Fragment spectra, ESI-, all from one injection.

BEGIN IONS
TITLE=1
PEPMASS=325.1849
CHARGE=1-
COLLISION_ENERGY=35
325.183 100 C18H29O3S- precursor
183.012 60 C8H7O3S-
170.004 3
184.020 2
197.027 2
264.989 2
304.983 1
244.984 1
119.050 1
END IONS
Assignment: Ion C18H29O3S-, likely [M-H]- of C18H30O3S; structure open. Likely class: Benzene and substituted derivatives. tR 11.0 min.
Ranked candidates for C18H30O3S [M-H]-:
- 4-dodecan-3-ylbenzenesulfonic acid, CCCCCCCCCC(CC)c1ccc(S(=O)(=O)O)cc1: 0.17
- 4-dodecan-6-ylbenzenesulfonic acid, CCCCCCC(CCCCC)c1ccc(S(=O)(=O)O)cc1: 0.12
- 4-dodecan-2-ylbenzenesulfonic acid, CCCCCCCCCCC(C)c1ccc(S(=O)(=O)O)cc1: 0.06
- Dodecylbenzenesulfonic acid, CCCCCCCCCCCCc1ccc(S(=O)(=O)O)cc1: 0.05
- not listed: 0.60

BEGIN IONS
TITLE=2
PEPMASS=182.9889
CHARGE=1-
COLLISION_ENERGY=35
68.995 100 CF3-
112.985 84 C2F3O2- (CHF3 lost)
116.995 2
END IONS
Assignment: The ion is C3HF6O2-. tR 12.0 min.

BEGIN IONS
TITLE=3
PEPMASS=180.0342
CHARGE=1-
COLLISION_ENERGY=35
79.957 100
180.033 24 C5H10NO4S- precursor
116.071 18 C5H10NO2- (O2S lost)
134.047 3
END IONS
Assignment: Ion C5H10NO4S-, likely [M-H]- of C5H11NO4S; structure open. tR 11.8 min.
Ranked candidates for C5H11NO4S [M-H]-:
- CC(C)C(N)C(=O)S(=O)(=O)O (in silico): 0.14
- diethylamino(oxo)methanesulfonic acid, CCN(CC)C(=O)S(=O)(=O)O: 0.13
- Acamprosate, CC(=O)NCCCS(=O)(=O)O: 0.04
- not listed: 0.69

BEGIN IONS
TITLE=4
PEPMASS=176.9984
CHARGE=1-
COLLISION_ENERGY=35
92.995 100 C3F3- (CH2F2O2 lost)
113.002 20 C3HF4- (CHFO2 lost)
128.995 4 C3HF4O- (CHFO lost)
176.998 3 C4H2F5O2- precursor
156.991 3
END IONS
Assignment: The ion is C4H2F5O2-. tR 11.7 min.

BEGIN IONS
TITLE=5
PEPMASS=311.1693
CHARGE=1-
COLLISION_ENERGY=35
311.168 100 C17H27O3S- precursor
183.012 46 C8H7O3S-
198.035 3
290.986 1
170.004 1
197.027 1
184.020 1
END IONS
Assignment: Ion C17H27O3S-, likely [M-H]- of C17H28O3S; structure open. tR 8.8 min.
Ranked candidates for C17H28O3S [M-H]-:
- 4-undecan-3-ylbenzenesulfonic acid, CCCCCCCCC(CC)c1ccc(S(=O)(=O)O)cc1: 0.13
- 4-undecan-6-ylbenzenesulfonic acid, CCCCCC(CCCCC)c1ccc(S(=O)(=O)O)cc1: 0.11
- C11-LAS, CCCCCCC(CCCC)c1ccc(S(=O)(=O)O)cc1: 0.07
- 4-undecan-2-ylbenzenesulfonic acid, CCCCCCCCCC(C)c1ccc(S(=O)(=O)O)cc1: 0.07
- not listed: 0.62

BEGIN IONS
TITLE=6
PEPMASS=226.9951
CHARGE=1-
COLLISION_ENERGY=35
142.992 100 C4F5- (CH2F2O2 lost)
92.995 89 C3F3-
162.998 61 C4HF6- (CHFO2 lost)
68.995 13 CF3-
183.004 12 C4H2F7- (CO2 lost)
226.995 12 C5H2F7O2- precursor
178.992 7 C4HF6O- (CHFO lost)
116.995 7 C5F3-
186.999 7
181.009 6
112.985 5 C2F3O2-
206.987 5 C5HF6O2- (HF lost)
140.995 4
166.992 4
207.006 3
123.008 3
137.012 3
128.996 3
109.016 3
155.012 3
153.007 3
158.987 2
END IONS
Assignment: The ion is C5H2F7O2-. tR 11.8 min.

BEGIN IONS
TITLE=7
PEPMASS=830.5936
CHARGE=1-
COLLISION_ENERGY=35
281.248 100 C18H33O2-
770.569 82 C43H81NO8P- (C2H4O2 lost)
279.232 13 C18H31O2-
255.232 7 C16H31O2-
283.263 4 C18H35O2-
168.043 3
307.263 2
END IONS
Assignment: PC 18:1_18:1, C44H84NO8P, [M+HCOO]-; phosphatidylcholine by its class-specific fragments. tR 8.8 min.

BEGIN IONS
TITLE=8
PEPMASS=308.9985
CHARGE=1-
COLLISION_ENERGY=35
204.989 100
224.995 44 C6H3F5NaO2- (CH2F2O2 lost)
240.989 23 C6H3F5NaO3- (CH2F2O lost)
268.984 19
288.990 18 C7H4F6NaO4- (HF lost)
308.998 18 C7H5F7NaO4- precursor
248.996 11 C5H4F6NaO3- (C2HFO lost)
245.002 10 C6H4F6NaO2- (CHFO2 lost)
242.986 8 C6H2F6NaO2- (CH3FO2 lost)
202.992 8 C6HF6O-
228.989 7 C5H3F5NaO3- (C2H2F2O lost)
124.937 7
81.044 7
92.995 6
111.923 6
248.980 6
96.960 6
124.882 5
END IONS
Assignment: The ion is C7H5F7NaO4-. This ion alone may not settle the call. tR 11.3 min.

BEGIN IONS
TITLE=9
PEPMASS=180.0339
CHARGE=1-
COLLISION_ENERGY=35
79.957 100
134.047 38
116.071 25 C5H10NO2- (O2S lost)
180.033 24 C5H10NO4S- precursor
144.871 19
107.036 6
143.865 6
60.933 3
END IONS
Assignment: Ion C5H10NO4S-, likely [M-H]- of C5H11NO4S; structure open. tR 12.5 min.
Ranked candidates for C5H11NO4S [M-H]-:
- Acamprosate, CC(=O)NCCCS(=O)(=O)O: 0.22
- CC(C)C(N)C(=O)S(=O)(=O)O (in silico): 0.12
- diethylamino(oxo)methanesulfonic acid, CCN(CC)C(=O)S(=O)(=O)O: 0.04
- not listed: 0.62

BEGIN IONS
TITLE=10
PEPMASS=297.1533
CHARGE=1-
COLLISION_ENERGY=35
297.152 100 C16H25O3S- precursor
183.012 52 C8H7O3S-
184.020 3
197.028 3 C9H9O3S-
112.985 2
170.004 2
68.996 2
198.035 1
92.928 1
END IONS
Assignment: Ion C16H25O3S-, likely [M-H]- of C16H26O3S; structure open. Likely class: Benzene and substituted derivatives. tR 11.9 min.
Ranked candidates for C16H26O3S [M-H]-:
- 4-decan-3-ylbenzenesulfonic acid, CCCCCCCC(CC)c1ccc(S(=O)(=O)O)cc1: 0.16
- 4-decan-2-ylbenzenesulfonic acid, CCCCCCCCC(C)c1ccc(S(=O)(=O)O)cc1: 0.07
- 4-decylbenzenesulfonic acid, CCCCCCCCCCc1ccc(S(=O)(=O)O)cc1: 0.05
- 4-decan-5-ylbenzenesulfonic acid, CCCCCC(CCCC)c1ccc(S(=O)(=O)O)cc1: 0.04
- C10-LAS, CCCCCCC(CCC)c1ccc(S(=O)(=O)O)cc1: 0.04
- not listed: 0.64

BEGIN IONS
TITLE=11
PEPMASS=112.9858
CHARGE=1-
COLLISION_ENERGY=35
68.995 100 CF3- (CO2 lost)
112.985 3 C2F3O2- precursor
END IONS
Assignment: The ion is C2F3O2-. Likely class: Carboxylic acids and derivatives. May be an in-source fragment. tR 11.9 min.

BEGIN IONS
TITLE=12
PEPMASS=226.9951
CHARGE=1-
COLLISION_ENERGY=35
142.992 100 C4F5- (CH2F2O2 lost)
92.995 89 C3F3-
162.998 68 C4HF6- (CHFO2 lost)
226.994 15 C5H2F7O2- precursor
186.999 14
206.987 12 C5HF6O2- (HF lost)
178.992 11
140.995 11
128.996 10 C3HF4O- (C2HF3O lost)
183.005 9 C4H2F7- (CO2 lost)
116.995 9 C5F3-
57.034 8
207.006 7
166.992 7
68.995 6 CF3-
159.005 6
112.873 5
208.246 5
61.911 5
END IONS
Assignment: The ion is C5H2F7O2-. tR 10.9 min.

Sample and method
Source: Homo sapiens
Mass spectrometer: Thermo Orbitrap Fusion Lumos Tribrid
Preparation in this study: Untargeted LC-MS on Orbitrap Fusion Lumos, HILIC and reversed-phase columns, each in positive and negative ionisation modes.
Clinical group: leukemia
Material: pre-infusion CD19 CAR-T cells
Method: reversed-phase negative mode
This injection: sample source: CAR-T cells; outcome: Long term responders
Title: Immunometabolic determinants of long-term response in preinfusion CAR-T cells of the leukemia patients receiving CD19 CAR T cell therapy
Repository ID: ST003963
